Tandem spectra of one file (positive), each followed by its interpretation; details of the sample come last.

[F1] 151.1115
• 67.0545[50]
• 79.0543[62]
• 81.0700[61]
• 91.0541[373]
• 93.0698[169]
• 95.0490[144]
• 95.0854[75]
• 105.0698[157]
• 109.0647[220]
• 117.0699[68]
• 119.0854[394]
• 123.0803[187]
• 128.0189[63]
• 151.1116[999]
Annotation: The ion is C10H15O+. RT = 222 s.
Assigned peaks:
- 151.1116: C10H15O+ precursor
- 123.0803: C8H11O+ loss of C2H4
- 119.0854: C9H11+ loss of CH4O
- 117.0699: C9H9+ loss of CH6O
- 109.0647: C7H9O+ loss of C3H6
- 105.0698: C8H9+ loss of C2H6O
- 95.0854: C7H11+ loss of C3H4O
- 95.0490: C6H7O+ loss of C4H8
- 93.0698: C7H9+ loss of C3H6O
- 91.0541: C7H7+ loss of C3H8O
- 81.0700: C6H9+ loss of C4H6O
- 79.0543: C6H7+ loss of C4H8O
- 67.0545: C5H7+ loss of C5H8O

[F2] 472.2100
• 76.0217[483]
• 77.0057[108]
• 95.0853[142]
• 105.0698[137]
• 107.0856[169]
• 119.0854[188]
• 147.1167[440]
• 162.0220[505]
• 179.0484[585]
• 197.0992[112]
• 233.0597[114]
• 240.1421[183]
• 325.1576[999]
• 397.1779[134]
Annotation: Likely formula C21H33N3O7S ([M+H]+, ion C21H34N3O7S+). Likely class: Carboxylic acids and derivatives. RT = 230 s.
Assigned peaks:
- 397.1779: C19H29N2O5S+ loss of C2H5NO2
- 325.1576: C16H25N2O3S+
- 240.1421: C13H22NOS+
- 197.0992: C11H17OS+
- 162.0220: C5H8NO3S+
- 147.1167: C11H15+
- 119.0854: C9H11+
- 107.0856: C8H11+
- 105.0698: C8H9+
- 95.0853: C7H11+
- 77.0057: C2H5OS+
- 76.0217: C2H6NS+

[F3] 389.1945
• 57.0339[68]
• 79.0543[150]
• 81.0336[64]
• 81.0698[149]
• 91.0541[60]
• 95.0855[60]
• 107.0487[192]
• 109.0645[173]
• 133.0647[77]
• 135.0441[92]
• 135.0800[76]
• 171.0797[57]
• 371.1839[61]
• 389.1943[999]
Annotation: The ion is C22H29O6+. RT = 234 s.
Assigned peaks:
- 389.1943: C22H29O6+ precursor
- 371.1839: C22H27O5+ loss of H2O
- 171.0797: C12H11O+
- 135.0800: C9H11O+
- 135.0441: C8H7O2+
- 133.0647: C9H9O+
- 109.0645: C7H9O+
- 107.0487: C7H7O+
- 95.0855: C7H11+
- 91.0541: C7H7+
- 81.0698: C6H9+
- 81.0336: C5H5O+
- 79.0543: C6H7+
- 57.0339: C3H5O+

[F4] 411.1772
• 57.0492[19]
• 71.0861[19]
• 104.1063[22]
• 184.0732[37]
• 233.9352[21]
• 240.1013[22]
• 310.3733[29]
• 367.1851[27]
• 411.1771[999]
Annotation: Not annotated. RT = 256 s

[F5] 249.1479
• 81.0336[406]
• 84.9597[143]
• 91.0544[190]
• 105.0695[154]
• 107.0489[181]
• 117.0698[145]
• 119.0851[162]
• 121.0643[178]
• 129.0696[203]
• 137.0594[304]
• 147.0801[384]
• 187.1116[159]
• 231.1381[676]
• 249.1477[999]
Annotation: Likely formula C15H20O3 ([M+H]+, ion C15H21O3+). RT = 256 s.
Assigned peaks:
- 249.1477: C15H21O3+ precursor
- 231.1381: C15H19O2+ loss of H2O
- 187.1116: C13H15O+ loss of C2H6O2
- 147.0801: C10H11O+
- 137.0594: C8H9O2+
- 129.0696: C10H9+
- 121.0643: C8H9O+
- 119.0851: C9H11+
- 117.0698: C9H9+
- 107.0489: C7H7O+
- 105.0695: C8H9+
- 91.0544: C7H7+
- 81.0336: C5H5O+

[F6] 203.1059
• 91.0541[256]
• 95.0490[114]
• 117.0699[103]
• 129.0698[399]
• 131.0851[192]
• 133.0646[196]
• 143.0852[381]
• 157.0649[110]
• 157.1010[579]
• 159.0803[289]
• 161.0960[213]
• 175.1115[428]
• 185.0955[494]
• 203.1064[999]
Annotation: The ion is C13H15O2+. RT = 260 s.
Assigned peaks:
- 203.1064: C13H15O2+ precursor
- 185.0955: C13H13O+ loss of H2O
- 175.1115: C12H15O+ loss of CO
- 161.0960: C11H13O+ loss of C2H2O
- 159.0803: C11H11O+ loss of C2H4O
- 157.1010: C12H13+ loss of CH2O2
- 157.0649: C11H9O+ loss of C2H6O
- 143.0852: C11H11+ loss of C2H4O2
- 133.0646: C9H9O+ loss of C4H6O
- 131.0851: C10H11+ loss of C3H4O2
- 129.0698: C10H9+ loss of C3H6O2
- 117.0699: C9H9+ loss of C4H6O2
- 95.0490: C6H7O+
- 91.0541: C7H7+

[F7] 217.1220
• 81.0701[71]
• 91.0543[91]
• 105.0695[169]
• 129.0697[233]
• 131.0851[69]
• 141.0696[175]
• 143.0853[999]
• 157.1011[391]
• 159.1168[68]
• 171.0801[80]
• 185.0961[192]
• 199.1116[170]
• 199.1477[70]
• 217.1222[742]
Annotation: The ion is C14H17O2+. RT = 263 s.
Assigned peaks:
- 217.1222: C14H17O2+ precursor
- 199.1116: C14H15O+ loss of H2O
- 185.0961: C13H13O+ loss of CH4O
- 171.0801: C12H11O+ loss of C2H6O
- 159.1168: C12H15+ loss of C2H2O2
- 157.1011: C12H13+ loss of C2H4O2
- 143.0853: C11H11+ loss of C3H6O2
- 141.0696: C11H9+ loss of C3H8O2
- 131.0851: C10H11+ loss of C4H6O2
- 129.0697: C10H9+ loss of C4H8O2
- 105.0695: C8H9+
- 91.0543: C7H7+
- 81.0701: C6H9+

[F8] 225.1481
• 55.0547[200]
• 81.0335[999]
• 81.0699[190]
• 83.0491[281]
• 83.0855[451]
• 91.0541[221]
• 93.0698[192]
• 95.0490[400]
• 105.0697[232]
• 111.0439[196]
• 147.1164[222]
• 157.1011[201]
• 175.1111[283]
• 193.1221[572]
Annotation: Likely formula C13H20O3 ([M+H]+, ion C13H21O3+). RT = 264 s.
Ranked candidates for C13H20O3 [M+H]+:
- methyl 8-(furan-2-yl)octanoate, COC(=O)CCCCCCCc1ccco1 (0.32)
- 1-(furan-2-yl)-6-methoxy-6-methylheptan-3-one, COC(C)(C)CCC(=O)CCc1ccco1 (0.04)
- none of these (0.64)
Assigned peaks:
- 193.1221: C12H17O2+ loss of CH4O
- 175.1111: C12H15O+ loss of CH6O2
- 157.1011: C12H13+ loss of CH8O3
- 147.1164: C11H15+ loss of C2H6O3
- 111.0439: C6H7O2+
- 105.0697: C8H9+
- 95.0490: C6H7O+
- 93.0698: C7H9+
- 91.0541: C7H7+
- 83.0855: C6H11+
- 83.0491: C5H7O+
- 81.0699: C6H9+
- 81.0335: C5H5O+
- 55.0547: C4H7+

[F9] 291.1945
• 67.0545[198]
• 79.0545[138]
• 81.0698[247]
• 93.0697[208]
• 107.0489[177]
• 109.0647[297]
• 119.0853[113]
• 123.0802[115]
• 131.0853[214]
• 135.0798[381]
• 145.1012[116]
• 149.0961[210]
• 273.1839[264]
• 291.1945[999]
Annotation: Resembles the [M+H-H2O]+ spectrum of FA 18:3;O2 (m/z 293.2111); the precursor differs by -H2. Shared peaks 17, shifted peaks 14. Ion formula C18H27O3+. The link is tentative. RT = 270 s.
Assigned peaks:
- 291.1945: C18H27O3+ precursor
- 273.1839: C18H25O2+ loss of H2O
- 149.0961: C10H13O+
- 145.1012: C11H13+
- 135.0798: C9H11O+
- 131.0853: C10H11+
- 123.0802: C8H11O+
- 119.0853: C9H11+
- 109.0647: C7H9O+
- 107.0489: C7H7O+
- 93.0697: C7H9+
- 81.0698: C6H9+
- 79.0545: C6H7+
- 67.0545: C5H7+

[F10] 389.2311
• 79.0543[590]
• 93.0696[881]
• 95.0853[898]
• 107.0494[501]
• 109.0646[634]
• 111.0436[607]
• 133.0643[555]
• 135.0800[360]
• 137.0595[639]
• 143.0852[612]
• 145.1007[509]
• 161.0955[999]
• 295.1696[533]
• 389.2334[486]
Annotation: The ion is C23H33O5+. RT = 271 s.
Assigned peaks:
- 389.2334: C23H33O5+ precursor
- 295.1696: C20H23O2+ loss of C3H10O3
- 161.0955: C11H13O+
- 145.1007: C11H13+
- 143.0852: C11H11+
- 137.0595: C8H9O2+
- 135.0800: C9H11O+
- 133.0643: C9H9O+
- 111.0436: C6H7O2+
- 109.0646: C7H9O+
- 107.0494: C7H7O+
- 95.0853: C7H11+
- 93.0696: C7H9+
- 79.0543: C6H7+

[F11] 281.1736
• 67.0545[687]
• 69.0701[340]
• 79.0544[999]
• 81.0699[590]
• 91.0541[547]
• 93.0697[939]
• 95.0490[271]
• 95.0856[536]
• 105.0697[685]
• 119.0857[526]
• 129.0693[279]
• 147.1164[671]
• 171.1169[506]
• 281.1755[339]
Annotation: The ion is C16H25O4+. RT = 271 s.
Assigned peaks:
- 281.1755: C16H25O4+ precursor
- 171.1169: C13H15+
- 147.1164: C11H15+
- 129.0693: C10H9+
- 119.0857: C9H11+
- 105.0697: C8H9+
- 95.0856: C7H11+
- 95.0490: C6H7O+
- 93.0697: C7H9+
- 91.0541: C7H7+
- 81.0699: C6H9+
- 79.0544: C6H7+
- 69.0701: C5H9+
- 67.0545: C5H7+

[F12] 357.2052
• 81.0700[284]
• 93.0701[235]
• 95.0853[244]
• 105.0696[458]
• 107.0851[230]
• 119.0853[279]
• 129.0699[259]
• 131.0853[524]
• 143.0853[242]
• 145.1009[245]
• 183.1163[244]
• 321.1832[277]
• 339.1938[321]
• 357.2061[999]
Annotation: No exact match. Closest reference: Prorenoate, CC12CCC(=O)C=C1C1CC1C1C2CCC2(C)C1CCC2(O)CCC(=O)O ([M+H]+ 373.2373), shifted by -16.0313 (-CH4). (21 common, 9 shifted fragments) Likely C22H28O4, observed as [M+H]+. The link is tentative. RT = 272 s.
Assigned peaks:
- 357.2061: C22H29O4+ precursor
- 339.1938: C22H27O3+ loss of H2O
- 183.1163: C14H15+
- 145.1009: C11H13+
- 143.0853: C11H11+
- 131.0853: C10H11+
- 129.0699: C10H9+
- 119.0853: C9H11+
- 107.0851: C8H11+
- 105.0696: C8H9+
- 95.0853: C7H11+
- 93.0701: C7H9+
- 81.0700: C6H9+

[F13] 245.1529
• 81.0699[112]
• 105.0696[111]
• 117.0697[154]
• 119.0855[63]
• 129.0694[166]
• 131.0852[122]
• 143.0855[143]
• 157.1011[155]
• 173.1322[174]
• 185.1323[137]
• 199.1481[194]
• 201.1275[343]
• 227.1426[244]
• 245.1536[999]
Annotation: The ion is C16H21O2+. RT = 274 s.
Assigned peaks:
- 245.1536: C16H21O2+ precursor
- 227.1426: C16H19O+ loss of H2O
- 201.1275: C14H17O+ loss of C2H4O
- 199.1481: C15H19+ loss of CH2O2
- 185.1323: C14H17+ loss of C2H4O2
- 173.1322: C13H17+ loss of C3H4O2
- 157.1011: C12H13+ loss of C4H8O2
- 143.0855: C11H11+
- 131.0852: C10H11+
- 129.0694: C10H9+
- 119.0855: C9H11+
- 117.0697: C9H9+
- 105.0696: C8H9+
- 81.0699: C6H9+

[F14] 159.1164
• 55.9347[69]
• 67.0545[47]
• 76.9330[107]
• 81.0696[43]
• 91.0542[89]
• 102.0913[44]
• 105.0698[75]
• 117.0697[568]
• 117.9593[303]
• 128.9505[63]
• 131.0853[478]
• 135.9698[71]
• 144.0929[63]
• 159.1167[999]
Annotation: The ion is C12H15+. RT = 294 s.
Assigned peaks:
- 159.1167: C12H15+ precursor
- 144.0929: C11H12+•
- 131.0853: C10H11+ loss of C2H4
- 117.0697: C9H9+ loss of C3H6
- 105.0698: C8H9+ loss of C4H6
- 91.0542: C7H7+ loss of C5H8
- 81.0696: C6H9+ loss of C6H6
- 67.0545: C5H7+ loss of C7H8

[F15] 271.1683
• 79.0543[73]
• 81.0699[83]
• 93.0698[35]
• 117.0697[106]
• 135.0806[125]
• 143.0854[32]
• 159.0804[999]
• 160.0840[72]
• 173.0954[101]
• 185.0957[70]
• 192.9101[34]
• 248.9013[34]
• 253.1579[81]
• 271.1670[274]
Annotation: The ion is C18H23O2+. RT = 294 s.
Assigned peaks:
- 271.1670: C18H23O2+ precursor
- 253.1579: C18H21O+ loss of H2O
- 185.0957: C13H13O+ loss of C5H10O
- 173.0954: C12H13O+ loss of C6H10O
- 159.0804: C11H11O+
- 135.0806: C9H11O+
- 117.0697: C9H9+
- 81.0699: C6H9+
- 79.0543: C6H7+

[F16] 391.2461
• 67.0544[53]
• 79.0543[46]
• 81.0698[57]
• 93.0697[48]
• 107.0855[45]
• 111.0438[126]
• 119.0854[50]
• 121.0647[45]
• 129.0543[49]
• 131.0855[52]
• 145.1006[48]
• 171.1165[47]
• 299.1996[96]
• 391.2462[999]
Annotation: The ion is C23H35O5+. RT = 310 s.
Ranked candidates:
- CCCCCC(O)C=CC1C=CC(=O)C1CC=CCCCC(=O)OC(CO)CO as [M+H-H2O]+ (0.06)
- CCCCCC(O)C=CC1C(=O)C=CC1CC=CCCCC(=O)OCC(O)CO as [M+H-H2O]+ (0.05)
- 2-glyceryl-15-deoxy-Delta(12,14)-prostaglandin J2, CCCCCC=CC=C1C(=O)C=CC1CC=CCCCC(=O)OC(CO)CO as [M+H]+ (0.04)
- none of these (0.85)
Assigned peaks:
- 391.2462: C23H35O5+ precursor
- 299.1996: C20H27O2+ loss of C3H8O3
- 171.1165: C13H15+
- 145.1006: C11H13+
- 131.0855: C10H11+
- 129.0543: C6H9O3+
- 121.0647: C8H9O+
- 119.0854: C9H11+
- 111.0438: C6H7O2+
- 107.0855: C8H11+
- 93.0697: C7H9+
- 81.0698: C6H9+
- 79.0543: C6H7+
- 67.0544: C5H7+

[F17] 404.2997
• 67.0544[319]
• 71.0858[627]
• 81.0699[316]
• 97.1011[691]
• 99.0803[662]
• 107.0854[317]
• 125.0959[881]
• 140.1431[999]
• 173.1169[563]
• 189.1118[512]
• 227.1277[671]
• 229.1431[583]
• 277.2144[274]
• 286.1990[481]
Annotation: Ion formula probably C21H42NO6+. RT = 312 s.
Assigned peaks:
- 229.1431: C12H21O4+
- 189.1118: C9H17O4+
- 173.1169: C9H17O3+
- 140.1431: C9H18N+
- 125.0959: C8H13O+
- 107.0854: C8H11+
- 99.0803: C6H11O+
- 97.1011: C7H13+
- 81.0699: C6H9+
- 71.0858: C5H11+
- 67.0544: C5H7+

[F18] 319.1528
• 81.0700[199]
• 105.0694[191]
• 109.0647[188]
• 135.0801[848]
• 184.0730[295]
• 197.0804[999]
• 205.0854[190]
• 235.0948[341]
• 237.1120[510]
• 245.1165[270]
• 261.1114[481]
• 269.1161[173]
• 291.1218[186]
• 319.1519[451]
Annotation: Likely formula C18H22O5 ([M+H]+, ion C18H23O5+). RT = 313 s.
Assigned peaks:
- 319.1519: C18H23O5+ precursor
- 291.1218: C16H19O5+ loss of C2H4
- 269.1161: C17H17O3+ loss of CH6O2
- 261.1114: C15H17O4+ loss of C3H6O
- 245.1165: C15H17O3+ loss of C3H6O2
- 237.1120: C13H17O4+ loss of C5H6O
- 205.0854: C12H13O3+
- 197.0804: C10H13O4+
- 184.0730: C9H12O4+•
- 135.0801: C9H11O+
- 109.0647: C7H9O+
- 105.0694: C8H9+
- 81.0700: C6H9+

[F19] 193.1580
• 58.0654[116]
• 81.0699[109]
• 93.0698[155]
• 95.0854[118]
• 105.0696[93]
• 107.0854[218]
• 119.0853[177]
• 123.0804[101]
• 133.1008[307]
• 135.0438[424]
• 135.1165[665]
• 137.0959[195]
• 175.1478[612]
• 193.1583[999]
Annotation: The ion is C13H21O+. Likely class: Prenol lipids. RT = 313 s.
Ranked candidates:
- Ionone, CC(=O)C=CC1C(C)=CCCC1(C)C as [M+H]+ (0.15)
- 4-(6,6-dimethyl-2-bicyclo[3.1.1]hept-2-enyl)butan-2-one, CC(=O)CCC1=CCC2CC1C2(C)C as [M+H]+ (0.03)
- C=C1CCC(O)C(C)(C)C1CCC(C)=O as [M+H-H2O]+ (0.03)
- none of these (0.79)
Assigned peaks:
- 193.1583: C13H21O+ precursor
- 175.1478: C13H19+ loss of H2O
- 137.0959: C9H13O+ loss of C4H8
- 135.1165: C10H15+ loss of C3H6O
- 133.1008: C10H13+ loss of C3H8O
- 123.0804: C8H11O+ loss of C5H10
- 119.0853: C9H11+ loss of C4H10O
- 107.0854: C8H11+ loss of C5H10O
- 105.0696: C8H9+ loss of C5H12O
- 95.0854: C7H11+ loss of C6H10O
- 93.0698: C7H9+
- 81.0699: C6H9+

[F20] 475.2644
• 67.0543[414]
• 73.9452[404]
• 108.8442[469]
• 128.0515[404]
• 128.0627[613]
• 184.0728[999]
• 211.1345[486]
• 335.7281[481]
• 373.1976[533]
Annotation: Unassigned. RT = 317 s

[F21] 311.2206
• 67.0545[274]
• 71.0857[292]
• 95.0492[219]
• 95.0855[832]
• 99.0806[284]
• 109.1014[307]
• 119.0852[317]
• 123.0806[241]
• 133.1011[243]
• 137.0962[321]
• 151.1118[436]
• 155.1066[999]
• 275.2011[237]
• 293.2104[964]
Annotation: The ion is C18H31O4+. RT = 319 s.
Assigned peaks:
- 293.2104: C18H29O3+ loss of H2O
- 275.2011: C18H27O2+ loss of 2 H2O
- 155.1066: C9H15O2+
- 151.1118: C10H15O+
- 137.0962: C9H13O+
- 133.1011: C10H13+
- 123.0806: C8H11O+
- 119.0852: C9H11+
- 109.1014: C8H13+
- 99.0806: C6H11O+
- 95.0855: C7H11+
- 95.0492: C6H7O+
- 71.0857: C5H11+
- 67.0545: C5H7+

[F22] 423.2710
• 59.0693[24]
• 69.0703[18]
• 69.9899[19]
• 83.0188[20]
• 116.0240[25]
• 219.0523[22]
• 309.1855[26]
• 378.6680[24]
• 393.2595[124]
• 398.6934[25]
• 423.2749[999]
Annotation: Not annotated. RT = 322 s

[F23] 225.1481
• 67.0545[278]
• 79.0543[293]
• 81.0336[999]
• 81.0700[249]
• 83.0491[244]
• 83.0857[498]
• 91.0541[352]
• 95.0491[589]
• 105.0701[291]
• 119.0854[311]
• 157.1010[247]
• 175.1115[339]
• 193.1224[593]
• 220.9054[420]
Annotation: Likely formula C13H20O3 ([M+H]+, ion C13H21O3+). RT = 327 s.
Ranked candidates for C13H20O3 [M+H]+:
- methyl 8-(furan-2-yl)octanoate, COC(=O)CCCCCCCc1ccco1 (0.28)
- 1-(furan-2-yl)-6-methoxy-6-methylheptan-3-one, COC(C)(C)CCC(=O)CCc1ccco1 (0.04)
- none of these (0.68)
Assigned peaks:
- 193.1224: C12H17O2+ loss of CH4O
- 175.1115: C12H15O+ loss of CH6O2
- 157.1010: C12H13+ loss of CH8O3
- 119.0854: C9H11+
- 105.0701: C8H9+
- 95.0491: C6H7O+
- 91.0541: C7H7+
- 83.0857: C6H11+
- 83.0491: C5H7O+
- 81.0700: C6H9+
- 81.0336: C5H5O+
- 79.0543: C6H7+
- 67.0545: C5H7+

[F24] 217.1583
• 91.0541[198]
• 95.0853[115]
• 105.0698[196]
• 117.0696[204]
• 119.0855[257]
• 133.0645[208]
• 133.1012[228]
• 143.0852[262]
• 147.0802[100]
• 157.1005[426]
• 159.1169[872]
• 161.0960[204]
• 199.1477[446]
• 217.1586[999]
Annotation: The ion is C15H21O+. RT = 330 s.
Assigned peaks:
- 217.1586: C15H21O+ precursor
- 199.1477: C15H19+ loss of H2O
- 161.0960: C11H13O+ loss of C4H8
- 159.1169: C12H15+ loss of C3H6O
- 157.1005: C12H13+ loss of C3H8O
- 147.0802: C10H11O+ loss of C5H10
- 143.0852: C11H11+ loss of C4H10O
- 133.1012: C10H13+ loss of C5H8O
- 133.0645: C9H9O+ loss of C6H12
- 119.0855: C9H11+ loss of C6H10O
- 117.0696: C9H9+
- 105.0698: C8H9+
- 95.0853: C7H11+
- 91.0541: C7H7+

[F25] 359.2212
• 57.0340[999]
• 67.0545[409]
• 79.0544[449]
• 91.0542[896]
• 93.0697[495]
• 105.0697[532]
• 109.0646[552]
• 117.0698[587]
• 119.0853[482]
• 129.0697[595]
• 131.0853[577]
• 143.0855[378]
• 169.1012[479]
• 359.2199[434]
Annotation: The ion is C22H31O4+. RT = 333 s.
Assigned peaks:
- 359.2199: C22H31O4+ precursor
- 169.1012: C13H13+
- 143.0855: C11H11+
- 131.0853: C10H11+
- 129.0697: C10H9+
- 119.0853: C9H11+
- 117.0698: C9H9+
- 109.0646: C7H9O+
- 105.0697: C8H9+
- 93.0697: C7H9+
- 91.0542: C7H7+
- 79.0544: C6H7+
- 67.0545: C5H7+
- 57.0340: C3H5O+

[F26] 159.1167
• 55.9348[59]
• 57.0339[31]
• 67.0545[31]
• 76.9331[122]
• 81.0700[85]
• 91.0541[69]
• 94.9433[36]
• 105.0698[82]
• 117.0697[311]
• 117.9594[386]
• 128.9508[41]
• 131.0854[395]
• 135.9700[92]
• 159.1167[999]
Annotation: The ion is C12H15+. RT = 343 s.
Assigned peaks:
- 159.1167: C12H15+ precursor
- 131.0854: C10H11+ loss of C2H4
- 117.0697: C9H9+ loss of C3H6
- 105.0698: C8H9+ loss of C4H6
- 91.0541: C7H7+ loss of C5H8
- 81.0700: C6H9+ loss of C6H6
- 67.0545: C5H7+ loss of C7H8

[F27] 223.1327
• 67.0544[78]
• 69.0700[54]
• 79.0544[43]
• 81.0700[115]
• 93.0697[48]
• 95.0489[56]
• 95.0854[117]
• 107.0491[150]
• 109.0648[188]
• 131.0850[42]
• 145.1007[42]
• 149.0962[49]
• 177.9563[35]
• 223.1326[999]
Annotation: The ion is C13H19O3+. RT = 344 s.
Assigned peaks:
- 223.1326: C13H19O3+ precursor
- 149.0962: C10H13O+ loss of C3H6O2
- 145.1007: C11H13+ loss of C2H6O3
- 131.0850: C10H11+ loss of C3H8O3
- 109.0648: C7H9O+
- 107.0491: C7H7O+
- 95.0854: C7H11+
- 95.0489: C6H7O+
- 93.0697: C7H9+
- 81.0700: C6H9+
- 79.0544: C6H7+
- 69.0700: C5H9+
- 67.0544: C5H7+

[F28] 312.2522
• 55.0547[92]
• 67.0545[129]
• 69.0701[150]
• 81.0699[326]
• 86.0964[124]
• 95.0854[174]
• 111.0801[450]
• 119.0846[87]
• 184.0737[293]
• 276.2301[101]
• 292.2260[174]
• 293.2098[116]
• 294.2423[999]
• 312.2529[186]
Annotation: The ion is C18H34NO3+. RT = 344 s.
Assigned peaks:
- 312.2529: C18H34NO3+ precursor
- 294.2423: C18H32NO2+ loss of H2O
- 119.0846: C9H11+
- 111.0801: C7H11O+
- 95.0854: C7H11+
- 86.0964: C5H12N+
- 81.0699: C6H9+
- 69.0701: C5H9+
- 67.0545: C5H7+
- 55.0547: C4H7+

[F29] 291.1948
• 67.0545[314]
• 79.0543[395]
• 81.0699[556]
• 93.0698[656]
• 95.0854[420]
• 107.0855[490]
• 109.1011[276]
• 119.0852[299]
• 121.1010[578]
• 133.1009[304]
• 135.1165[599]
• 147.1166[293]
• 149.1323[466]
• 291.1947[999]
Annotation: The ion is C18H27O3+. RT = 345 s.
Assigned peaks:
- 291.1947: C18H27O3+ precursor
- 149.1323: C11H17+
- 147.1166: C11H15+
- 135.1165: C10H15+
- 133.1009: C10H13+
- 121.1010: C9H13+
- 119.0852: C9H11+
- 109.1011: C8H13+
- 107.0855: C8H11+
- 95.0854: C7H11+
- 93.0698: C7H9+
- 81.0699: C6H9+
- 79.0543: C6H7+
- 67.0545: C5H7+

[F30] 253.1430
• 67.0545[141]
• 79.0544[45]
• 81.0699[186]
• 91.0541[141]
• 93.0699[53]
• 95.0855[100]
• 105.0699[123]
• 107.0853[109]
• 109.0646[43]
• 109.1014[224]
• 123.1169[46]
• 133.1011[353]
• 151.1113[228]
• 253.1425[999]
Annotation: The ion is C14H21O4+. RT = 346 s.
Assigned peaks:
- 253.1425: C14H21O4+ precursor
- 151.1113: C10H15O+
- 133.1011: C10H13+
- 123.1169: C9H15+
- 109.1014: C8H13+
- 109.0646: C7H9O+
- 107.0853: C8H11+
- 105.0699: C8H9+
- 95.0855: C7H11+
- 93.0699: C7H9+
- 91.0541: C7H7+
- 81.0699: C6H9+
- 79.0544: C6H7+
- 67.0545: C5H7+

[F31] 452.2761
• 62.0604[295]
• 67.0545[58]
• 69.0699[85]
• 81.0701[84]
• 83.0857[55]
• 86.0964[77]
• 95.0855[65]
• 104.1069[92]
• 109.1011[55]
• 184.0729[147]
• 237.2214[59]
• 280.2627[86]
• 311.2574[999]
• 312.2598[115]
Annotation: The ion is C21H43NO7P+. Likely class: Glycerophospholipids. RT = 347 s.
Assigned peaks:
- 311.2574: C19H35O3+
- 280.2627: C18H34NO+
- 237.2214: C16H29O+
- 184.0729: C5H15NO4P+
- 109.1011: C8H13+
- 104.1069: C5H14NO+
- 95.0855: C7H11+
- 86.0964: C5H12N+
- 83.0857: C6H11+
- 81.0701: C6H9+
- 69.0699: C5H9+
- 67.0545: C5H7+
- 62.0604: C2H8NO+

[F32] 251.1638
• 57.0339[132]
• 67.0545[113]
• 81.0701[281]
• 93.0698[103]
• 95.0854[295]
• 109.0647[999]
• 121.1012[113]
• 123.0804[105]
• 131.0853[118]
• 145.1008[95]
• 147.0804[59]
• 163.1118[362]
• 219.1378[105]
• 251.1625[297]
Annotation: The ion is C15H23O3+. RT = 347 s.
Assigned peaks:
- 251.1625: C15H23O3+ precursor
- 219.1378: C14H19O2+ loss of CH4O
- 163.1118: C11H15O+ loss of C4H8O2
- 147.0804: C10H11O+
- 145.1008: C11H13+
- 131.0853: C10H11+
- 123.0804: C8H11O+
- 121.1012: C9H13+
- 109.0647: C7H9O+
- 95.0854: C7H11+
- 93.0698: C7H9+
- 81.0701: C6H9+
- 67.0545: C5H7+
- 57.0339: C3H5O+

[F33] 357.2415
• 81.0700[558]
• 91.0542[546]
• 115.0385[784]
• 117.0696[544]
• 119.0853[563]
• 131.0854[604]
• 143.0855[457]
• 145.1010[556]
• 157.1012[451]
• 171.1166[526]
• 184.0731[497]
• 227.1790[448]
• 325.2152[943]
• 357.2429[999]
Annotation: Level 4: C23H33O3+. RT = 350 s.
Assigned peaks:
- 357.2429: C23H33O3+ precursor
- 325.2152: C22H29O2+ loss of CH4O
- 227.1790: C17H23+
- 171.1166: C13H15+
- 157.1012: C12H13+
- 145.1010: C11H13+
- 143.0855: C11H11+
- 131.0854: C10H11+
- 119.0853: C9H11+
- 117.0696: C9H9+
- 115.0385: C5H7O3+
- 91.0542: C7H7+
- 81.0700: C6H9+

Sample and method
Species: Mus musculus
Mass spectrometer: Q Exactive
Preparation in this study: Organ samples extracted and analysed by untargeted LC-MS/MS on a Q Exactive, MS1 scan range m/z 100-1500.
Sex: female
Material: heart
Data set: ABX 3D Mouse Plates 22-28
Keywords: 3DMouse
Accession: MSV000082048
